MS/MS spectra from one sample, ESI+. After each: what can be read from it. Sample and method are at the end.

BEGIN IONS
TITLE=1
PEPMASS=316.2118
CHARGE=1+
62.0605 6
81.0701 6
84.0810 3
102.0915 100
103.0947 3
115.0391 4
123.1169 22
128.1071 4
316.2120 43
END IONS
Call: Likely formula C16H29NO5 ([M+H]+, ion C16H30NO5+). Class: Fatty Acyls. Eluted at 1.6 min.
Peak assignments: 62.0605 C2H8NO+; 81.0701 C6H9+; 102.0915 C5H12NO+; 123.1169 C9H15+ (loss of C7H15NO5); 316.2120 C16H30NO5+ precursor
Structure candidates for C16H29NO5 [M+H]+, most likely first: COC(=O)CCC(=O)OCCN1C(C)(C)CC(O)CC1(C)C, p=11%; CC1(C)CC(OC(=O)CCCC(=O)O)CC(C)(C)N1CCO (in silico), p=3%; COC(=O)CCC(=O)OC1CC(C)(C)N(CCO)C(C)(C)C1 (in silico), p=3%; something else, p=83%

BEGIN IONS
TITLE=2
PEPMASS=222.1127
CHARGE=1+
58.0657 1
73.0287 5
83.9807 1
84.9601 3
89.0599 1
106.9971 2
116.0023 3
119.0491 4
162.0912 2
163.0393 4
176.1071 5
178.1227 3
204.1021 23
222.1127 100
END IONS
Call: Composition C12H16NO3+; not identified further. Eluted at 0.9 min.
Peak assignments: 58.0657 C3H8N+ (loss of C9H8O3); 73.0287 C3H5O2+ (loss of C9H11NO); 119.0491 C8H7O+ (loss of C4H9NO2); 162.0912 C10H12NO+ (loss of C2H4O2); 163.0393 C9H7O3+ (loss of C3H9N); 176.1071 C11H14NO+ (loss of CH2O2); 178.1227 C11H16NO+ (loss of CO2); 204.1021 C12H14NO2+ (loss of H2O); 222.1127 C12H16NO3+ precursor

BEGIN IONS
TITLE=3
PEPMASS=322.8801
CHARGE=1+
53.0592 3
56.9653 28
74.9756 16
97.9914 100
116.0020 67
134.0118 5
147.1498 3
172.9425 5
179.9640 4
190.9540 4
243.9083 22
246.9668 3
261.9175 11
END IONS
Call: Unknown. Eluted at 1.1 min.

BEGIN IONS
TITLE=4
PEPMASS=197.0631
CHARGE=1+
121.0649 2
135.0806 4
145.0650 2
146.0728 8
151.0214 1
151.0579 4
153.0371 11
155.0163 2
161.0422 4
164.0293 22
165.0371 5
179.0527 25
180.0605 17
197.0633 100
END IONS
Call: Composition C10H13O2S+; not identified further. Eluted at 2.0 min.
Peak assignments: 121.0649 C8H9O+ (loss of C2H4OS); 135.0806 C9H11O+ (loss of CH2OS); 145.0650 C10H9O+ (loss of H4OS); 146.0728 C10H10O+•; 151.0214 C8H7OS+ (loss of C2H6O); 151.0579 C9H11S+ (loss of CH2O2); 153.0371 C8H9OS+ (loss of C2H4O); 155.0163 C7H7O2S+ (loss of C3H6); 161.0422 C10H9S+ (loss of 2 H2O); 164.0293 C9H8OS+•; 165.0371 C9H9OS+ (loss of CH4O); 179.0527 C10H11OS+ (loss of H2O); 180.0605 C10H12OS+•; 197.0633 C10H13O2S+ precursor

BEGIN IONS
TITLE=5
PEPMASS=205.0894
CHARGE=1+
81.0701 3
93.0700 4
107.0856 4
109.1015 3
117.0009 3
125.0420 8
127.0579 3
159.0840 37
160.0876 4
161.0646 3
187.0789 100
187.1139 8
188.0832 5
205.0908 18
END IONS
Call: Composition C9H17O3S+; not identified further. Eluted at 1.8 min.
Peak assignments: 125.0420 C7H9S+ (loss of C2H8O3); 159.0840 C8H15OS+ (loss of CH2O2); 187.0789 C9H15O2S+ (loss of H2O); 205.0908 C9H17O3S+ precursor

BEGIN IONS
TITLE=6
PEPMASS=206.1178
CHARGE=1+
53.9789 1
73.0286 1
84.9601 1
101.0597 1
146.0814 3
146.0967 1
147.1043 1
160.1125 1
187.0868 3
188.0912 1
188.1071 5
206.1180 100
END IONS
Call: Composition C12H16NO2+; not identified further. Eluted at 0.7 min.
Peak assignments: 73.0286 C3H5O2+ (loss of C9H11N); 101.0597 C5H9O2+ (loss of C7H7N); 146.0967 C10H12N+ (loss of C2H4O2); 147.1043 C10H13N+•; 160.1125 C11H14N+ (loss of CH2O2); 188.1071 C12H14NO+ (loss of H2O); 206.1180 C12H16NO2+ precursor

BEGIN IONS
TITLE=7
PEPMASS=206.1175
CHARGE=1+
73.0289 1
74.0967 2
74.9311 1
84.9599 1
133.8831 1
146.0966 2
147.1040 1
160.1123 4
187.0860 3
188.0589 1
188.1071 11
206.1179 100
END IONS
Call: Likely formula C12H15NO2 ([M+H]+, ion C12H16NO2+). Eluted at 1.0 min.
Peak assignments: 73.0289 C3H5O2+ (loss of C9H11N); 74.0967 C4H12N+ (loss of C8H4O2); 146.0966 C10H12N+ (loss of C2H4O2); 160.1123 C11H14N+ (loss of CH2O2); 188.1071 C12H14NO+ (loss of H2O); 206.1179 C12H16NO2+ precursor

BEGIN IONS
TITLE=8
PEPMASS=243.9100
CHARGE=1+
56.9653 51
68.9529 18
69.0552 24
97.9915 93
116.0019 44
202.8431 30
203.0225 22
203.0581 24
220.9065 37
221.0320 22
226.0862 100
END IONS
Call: No annotation. Eluted at 1.1 min.

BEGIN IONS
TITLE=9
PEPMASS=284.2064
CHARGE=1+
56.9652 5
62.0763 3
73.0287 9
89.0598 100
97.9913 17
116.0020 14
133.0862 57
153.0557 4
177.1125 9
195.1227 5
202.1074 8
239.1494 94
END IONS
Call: Likely formula C12H26O6 ([M+NH4]+, ion C12H30NO6+). Class: Organooxygen compounds. Eluted at 0.8 min.
Peak assignments: 73.0287 C3H5O2+; 89.0598 C4H9O2+ (loss of C8H21NO4); 133.0862 C6H13O3+ (loss of C6H17NO3); 195.1227 C8H19O5+ (loss of C4H11NO); 239.1494 C10H23O6+ (loss of C2H7N)
Structure candidates for C12H26O6 [M+NH4]+, most likely first: 3,6,9,12,15-Pentaoxaheptadecan-1-ol, CCOCCOCCOCCOCCOCCO, p=54%; something else, p=46%

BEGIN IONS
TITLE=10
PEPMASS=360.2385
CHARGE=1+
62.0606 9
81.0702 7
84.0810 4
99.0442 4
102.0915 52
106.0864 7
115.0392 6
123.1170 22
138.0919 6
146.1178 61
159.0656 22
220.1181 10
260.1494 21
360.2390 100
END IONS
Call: Likely formula C18H33NO6 ([M+H]+, ion C18H34NO6+). Eluted at 1.8 min.
Peak assignments: 62.0606 C2H8NO+; 81.0702 C6H9+; 84.0810 C5H10N+; 99.0442 C5H7O2+; 102.0915 C5H12NO+; 106.0864 C4H12NO2+; 115.0392 C5H7O3+; 123.1170 C9H15+; 138.0919 C8H12NO+; 146.1178 C7H16NO2+; 159.0656 C7H11O4+; 220.1181 C9H18NO5+ (loss of C9H16O); 260.1494 C12H22NO5+ (loss of C6H12O); 360.2390 C18H34NO6+ precursor
Structure candidates for C18H33NO6 [M+H]+, most likely first: COC(=O)CCC(=O)OC1CC(C)(C)N(OCC(C)(C)O)C(C)(C)C1, p=4%; CC(C)(O)CON1C(C)(C)CC(OC(=O)CCCC(=O)O)CC1(C)C, p=3%; CC1(C)CC(O)CC(C)(C)N1CCOCCOC(=O)CCCC(=O)O (in silico), p=3%; something else, p=90%

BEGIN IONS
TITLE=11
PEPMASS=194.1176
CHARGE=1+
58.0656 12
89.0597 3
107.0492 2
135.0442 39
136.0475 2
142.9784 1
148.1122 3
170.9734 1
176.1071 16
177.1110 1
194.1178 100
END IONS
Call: Likely formula C11H16NO2 ([M]+, ion C11H16NO2+). Eluted at 0.8 min.
Peak assignments: 58.0656 C3H8N+ (loss of C8H8O2); 107.0492 C7H7O+ (loss of C4H9NO); 135.0442 C8H7O2+ (loss of C3H9N); 148.1122 C10H14N+ (loss of CH2O2); 176.1071 C11H14NO+ (loss of H2O); 194.1178 C11H16NO2+ precursor
Structure candidates for C11H16NO2 [M]+, most likely first: (4-carboxyphenyl)methyl-trimethylazanium, C[N+](C)(C)Cc1ccc(C(=O)O)cc1, p=57%; (3-carboxyphenyl)methyl-trimethylazanium, C[N+](C)(C)Cc1cccc(C(=O)O)c1, p=6%; something else, p=37%

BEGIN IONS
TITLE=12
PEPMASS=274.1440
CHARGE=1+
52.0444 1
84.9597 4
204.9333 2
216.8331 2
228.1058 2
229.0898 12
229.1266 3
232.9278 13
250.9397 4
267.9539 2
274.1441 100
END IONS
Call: Not annotated. Eluted at 1.6 min.

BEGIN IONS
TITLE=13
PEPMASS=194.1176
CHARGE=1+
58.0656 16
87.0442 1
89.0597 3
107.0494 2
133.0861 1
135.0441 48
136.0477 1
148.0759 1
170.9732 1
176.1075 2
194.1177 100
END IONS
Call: Likely formula C11H16NO2 ([M]+, ion C11H16NO2+). Eluted at 1.2 min.
Peak assignments: 58.0656 C3H8N+ (loss of C8H8O2); 107.0494 C7H7O+ (loss of C4H9NO); 135.0441 C8H7O2+ (loss of C3H9N); 176.1075 C11H14NO+ (loss of H2O); 194.1177 C11H16NO2+ precursor
Structure candidates for C11H16NO2 [M]+, most likely first: (4-carboxyphenyl)methyl-trimethylazanium, C[N+](C)(C)Cc1ccc(C(=O)O)cc1, p=57%; (3-carboxyphenyl)methyl-trimethylazanium, C[N+](C)(C)Cc1cccc(C(=O)O)c1, p=6%; something else, p=37%

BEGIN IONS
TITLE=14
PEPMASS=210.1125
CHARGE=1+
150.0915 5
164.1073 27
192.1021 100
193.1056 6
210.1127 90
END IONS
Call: Likely formula C11H15NO3 ([M+H]+, ion C11H16NO3+). Eluted at 1.0 min.
Peak assignments: 150.0915 C9H12NO+ (loss of C2H4O2); 164.1073 C10H14NO+ (loss of CH2O2); 192.1021 C11H14NO2+ (loss of H2O); 210.1127 C11H16NO3+ precursor
Structure candidates for C11H15NO3 [M+H]+, most likely first: C=CC1C(O)OC=C2C(=O)N(C)CCC21, p=12%; 1-methyl-2-oxo-1-azaspiro[4.5]dec-6-ene-9-carboxylic acid, CN1C(=O)CCC12C=CCC(C(=O)O)C2, p=5%; something else, p=83%

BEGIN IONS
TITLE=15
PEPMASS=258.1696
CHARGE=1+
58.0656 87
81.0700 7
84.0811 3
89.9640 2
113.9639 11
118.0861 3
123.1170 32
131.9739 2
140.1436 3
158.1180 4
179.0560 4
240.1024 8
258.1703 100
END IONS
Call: Likely formula C13H23NO4 ([M+H]+, ion C13H24NO4+). Eluted at 0.7 min.
Peak assignments: 58.0656 C3H8N+; 81.0700 C6H9+ (loss of C7H15NO4); 123.1170 C9H15+ (loss of C4H9NO4); 158.1180 C8H16NO2+ (loss of C5H8O2); 258.1703 C13H24NO4+ precursor
Structure candidates for C13H23NO4 [M+H]+, most likely first: 4-oxo-4-(2,2,6,6-tetramethylpiperidin-4-yl)oxybutanoic acid, CC1(C)CC(OC(=O)CCC(=O)O)CC(C)(C)N1, p=39%; COC(=O)CC(=O)OC1CC(C)(C)NC(C)(C)C1, p=7%; something else, p=54%

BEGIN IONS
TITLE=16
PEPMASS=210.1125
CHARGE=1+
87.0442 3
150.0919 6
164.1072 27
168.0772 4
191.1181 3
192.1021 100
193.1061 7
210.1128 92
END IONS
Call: Likely formula C11H15NO3 ([M+H]+, ion C11H16NO3+). Eluted at 0.9 min.
Peak assignments: 150.0919 C9H12NO+ (loss of C2H4O2); 164.1072 C10H14NO+ (loss of CH2O2); 192.1021 C11H14NO2+ (loss of H2O); 210.1128 C11H16NO3+ precursor
Structure candidates for C11H15NO3 [M+H]+, most likely first: C=CC1C(O)OC=C2C(=O)N(C)CCC21, p=12%; 1-methyl-2-oxo-1-azaspiro[4.5]dec-6-ene-9-carboxylic acid, CN1C(=O)CCC12C=CCC(C(=O)O)C2, p=5%; something else, p=83%

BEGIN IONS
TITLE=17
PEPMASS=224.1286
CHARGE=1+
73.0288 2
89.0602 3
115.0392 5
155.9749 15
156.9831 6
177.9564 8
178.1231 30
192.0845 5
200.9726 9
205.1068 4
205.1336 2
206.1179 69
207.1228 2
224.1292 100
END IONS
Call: Composition C12H18NO3+; not identified further. Eluted at 1.4 min.
Peak assignments: 115.0392 C5H7O3+ (loss of C7H11N); 178.1231 C11H16NO+ (loss of CH2O2); 206.1179 C12H16NO2+ (loss of H2O); 224.1292 C12H18NO3+ precursor

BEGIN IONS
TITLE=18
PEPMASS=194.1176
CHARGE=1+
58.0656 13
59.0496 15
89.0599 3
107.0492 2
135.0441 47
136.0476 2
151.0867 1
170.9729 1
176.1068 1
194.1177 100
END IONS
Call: Composition C11H16NO2+; not identified further. Eluted at 1.7 min.
Peak assignments: 58.0656 C3H8N+ (loss of C8H8O2); 59.0496 C3H7O+ (loss of C8H9NO); 107.0492 C7H7O+ (loss of C4H9NO); 135.0441 C8H7O2+ (loss of C3H9N); 194.1177 C11H16NO2+ precursor

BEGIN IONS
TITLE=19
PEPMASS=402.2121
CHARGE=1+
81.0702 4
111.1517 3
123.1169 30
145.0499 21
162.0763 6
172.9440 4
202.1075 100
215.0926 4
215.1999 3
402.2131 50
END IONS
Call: Likely formula C19H31NO8 ([M+H]+, ion C19H32NO8+). Class: Carboxylic acids and derivatives. Eluted at 1.1 min.
Peak assignments: 81.0702 C6H9+; 123.1169 C9H15+; 145.0499 C6H9O4+; 162.0763 C6H12NO4+; 202.1075 C9H16NO4+; 402.2131 C19H32NO8+ precursor
Structure candidates for C19H31NO8 [M+H]+, most likely first: CC1(C)CC(OC(=O)CCC(=O)O)CC(C)(C)N1CCOC(=O)CCC(=O)O (in silico), p=22%; something else, p=78%

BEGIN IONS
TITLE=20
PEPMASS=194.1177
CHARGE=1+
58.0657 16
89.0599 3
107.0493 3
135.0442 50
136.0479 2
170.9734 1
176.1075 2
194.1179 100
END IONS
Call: Likely formula C11H16NO2 ([M]+, ion C11H16NO2+). Eluted at 1.5 min.
Peak assignments: 58.0657 C3H8N+ (loss of C8H8O2); 107.0493 C7H7O+ (loss of C4H9NO); 135.0442 C8H7O2+ (loss of C3H9N); 176.1075 C11H14NO+ (loss of H2O); 194.1179 C11H16NO2+ precursor
Structure candidates for C11H16NO2 [M]+, most likely first: (4-carboxyphenyl)methyl-trimethylazanium, C[N+](C)(C)Cc1ccc(C(=O)O)cc1, p=57%; (3-carboxyphenyl)methyl-trimethylazanium, C[N+](C)(C)Cc1cccc(C(=O)O)c1, p=6%; something else, p=37%

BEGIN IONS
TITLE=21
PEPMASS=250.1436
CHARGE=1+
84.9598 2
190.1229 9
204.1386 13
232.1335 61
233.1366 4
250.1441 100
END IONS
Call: Composition C14H20NO3+; not identified further. Eluted at 1.9 min.
Peak assignments: 190.1229 C12H16NO+ (loss of C2H4O2); 204.1386 C13H18NO+ (loss of CH2O2); 232.1335 C14H18NO2+ (loss of H2O); 250.1441 C14H20NO3+ precursor

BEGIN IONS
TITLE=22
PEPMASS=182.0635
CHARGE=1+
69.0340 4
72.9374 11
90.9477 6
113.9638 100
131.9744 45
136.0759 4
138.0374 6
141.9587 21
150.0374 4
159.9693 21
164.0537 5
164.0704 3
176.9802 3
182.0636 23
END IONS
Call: Unknown. Eluted at 1.2 min.

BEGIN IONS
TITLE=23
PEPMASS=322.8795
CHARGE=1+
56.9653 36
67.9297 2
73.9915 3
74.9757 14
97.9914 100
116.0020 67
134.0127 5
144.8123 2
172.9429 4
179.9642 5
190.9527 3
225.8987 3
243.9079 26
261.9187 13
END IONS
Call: Unassigned. Eluted at 1.0 min.

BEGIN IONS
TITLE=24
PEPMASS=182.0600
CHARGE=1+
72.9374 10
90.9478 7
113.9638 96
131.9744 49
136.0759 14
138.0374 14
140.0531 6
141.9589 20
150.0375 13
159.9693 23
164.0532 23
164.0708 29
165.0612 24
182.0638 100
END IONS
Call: No annotation. Eluted at 1.4 min.

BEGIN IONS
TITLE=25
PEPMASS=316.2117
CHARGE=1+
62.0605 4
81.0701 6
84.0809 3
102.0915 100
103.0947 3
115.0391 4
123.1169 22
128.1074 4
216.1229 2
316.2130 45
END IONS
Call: Likely formula C16H29NO5 ([M+H]+, ion C16H30NO5+). Class: Fatty Acyls. Eluted at 1.8 min.
Peak assignments: 62.0605 C2H8NO+; 81.0701 C6H9+; 102.0915 C5H12NO+; 115.0391 C5H7O3+; 123.1169 C9H15+ (loss of C7H15NO5); 316.2130 C16H30NO5+ precursor
Structure candidates for C16H29NO5 [M+H]+, most likely first: COC(=O)CCC(=O)OCCN1C(C)(C)CC(O)CC1(C)C, p=11%; CC1(C)CC(OC(=O)CCCC(=O)O)CC(C)(C)N1CCO (in silico), p=3%; COC(=O)CCC(=O)OC1CC(C)(C)N(CCO)C(C)(C)C1 (in silico), p=3%; something else, p=83%

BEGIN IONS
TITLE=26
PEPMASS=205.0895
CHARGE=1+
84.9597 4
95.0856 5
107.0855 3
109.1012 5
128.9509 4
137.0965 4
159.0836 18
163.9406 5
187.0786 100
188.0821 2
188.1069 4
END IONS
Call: Likely formula C9H16O3S ([M+H]+, ion C9H17O3S+). Eluted at 1.4 min.
Peak assignments: 95.0856 C7H11+ (loss of C2H6O3S); 109.1012 C8H13+ (loss of CH4O3S); 159.0836 C8H15OS+ (loss of CH2O2); 187.0786 C9H15O2S+ (loss of H2O)

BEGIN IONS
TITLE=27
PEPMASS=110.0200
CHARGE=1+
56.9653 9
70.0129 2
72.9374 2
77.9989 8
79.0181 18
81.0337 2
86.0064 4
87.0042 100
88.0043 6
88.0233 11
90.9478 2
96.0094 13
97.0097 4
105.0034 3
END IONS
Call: No annotation. Eluted at 1.0 min.

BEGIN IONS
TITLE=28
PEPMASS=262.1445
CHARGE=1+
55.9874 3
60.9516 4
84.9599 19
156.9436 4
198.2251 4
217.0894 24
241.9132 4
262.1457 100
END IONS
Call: No annotation. Eluted at 1.4 min.

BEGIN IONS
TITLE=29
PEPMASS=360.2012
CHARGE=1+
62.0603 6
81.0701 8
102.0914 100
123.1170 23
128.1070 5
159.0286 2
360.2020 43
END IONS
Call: Likely formula C17H29NO7 ([M+H]+, ion C17H30NO7+). Eluted at 1.2 min.
Peak assignments: 62.0603 C2H8NO+; 81.0701 C6H9+; 102.0914 C5H12NO+; 123.1170 C9H15+; 128.1070 C7H14NO+; 360.2020 C17H30NO7+ precursor
Structure candidates for C17H29NO7 [M+H]+, most likely first: CC1(C)CC(OC(=O)CC(CC(=O)O)C(=O)O)CC(C)(C)N1CCO (in silico), p=13%; something else, p=87%

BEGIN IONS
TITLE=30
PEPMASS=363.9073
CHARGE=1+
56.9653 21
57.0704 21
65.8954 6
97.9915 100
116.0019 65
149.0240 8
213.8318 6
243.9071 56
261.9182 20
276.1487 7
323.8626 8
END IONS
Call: Unknown. Eluted at 0.8 min.

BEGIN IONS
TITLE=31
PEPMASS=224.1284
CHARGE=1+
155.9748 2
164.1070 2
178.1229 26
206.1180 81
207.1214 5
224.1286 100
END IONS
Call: Composition C12H18NO3+; not identified further. Eluted at 1.5 min.
Peak assignments: 178.1229 C11H16NO+ (loss of CH2O2); 206.1180 C12H16NO2+ (loss of H2O); 224.1286 C12H18NO3+ precursor

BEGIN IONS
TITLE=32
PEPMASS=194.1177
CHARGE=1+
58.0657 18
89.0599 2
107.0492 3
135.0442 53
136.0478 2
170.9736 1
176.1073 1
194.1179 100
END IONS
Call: Likely formula C11H16NO2 ([M]+, ion C11H16NO2+). Eluted at 1.3 min.
Peak assignments: 58.0657 C3H8N+ (loss of C8H8O2); 107.0492 C7H7O+ (loss of C4H9NO); 135.0442 C8H7O2+ (loss of C3H9N); 194.1179 C11H16NO2+ precursor
Structure candidates for C11H16NO2 [M]+, most likely first: (4-carboxyphenyl)methyl-trimethylazanium, C[N+](C)(C)Cc1ccc(C(=O)O)cc1, p=57%; (3-carboxyphenyl)methyl-trimethylazanium, C[N+](C)(C)Cc1cccc(C(=O)O)c1, p=6%; something else, p=37%

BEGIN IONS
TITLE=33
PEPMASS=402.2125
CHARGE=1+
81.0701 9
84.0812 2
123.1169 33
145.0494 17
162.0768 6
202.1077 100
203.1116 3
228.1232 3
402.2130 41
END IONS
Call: Likely formula C19H31NO8 ([M+H]+, ion C19H32NO8+). Class: Carboxylic acids and derivatives. Eluted at 1.3 min.
Peak assignments: 81.0701 C6H9+; 123.1169 C9H15+; 145.0494 C6H9O4+; 162.0768 C6H12NO4+; 202.1077 C9H16NO4+; 402.2130 C19H32NO8+ precursor
Structure candidates for C19H31NO8 [M+H]+, most likely first: CC1(C)CC(OC(=O)CCC(=O)O)CC(C)(C)N1CCOC(=O)CCC(=O)O (in silico), p=22%; something else, p=78%

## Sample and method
Source given for the study: environmental samples
MS platform: Q Exactive
Preparation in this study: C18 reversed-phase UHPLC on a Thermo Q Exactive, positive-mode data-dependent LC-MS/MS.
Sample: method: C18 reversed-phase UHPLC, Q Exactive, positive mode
Dataset: EMP 500 Metabolomics
MassIVE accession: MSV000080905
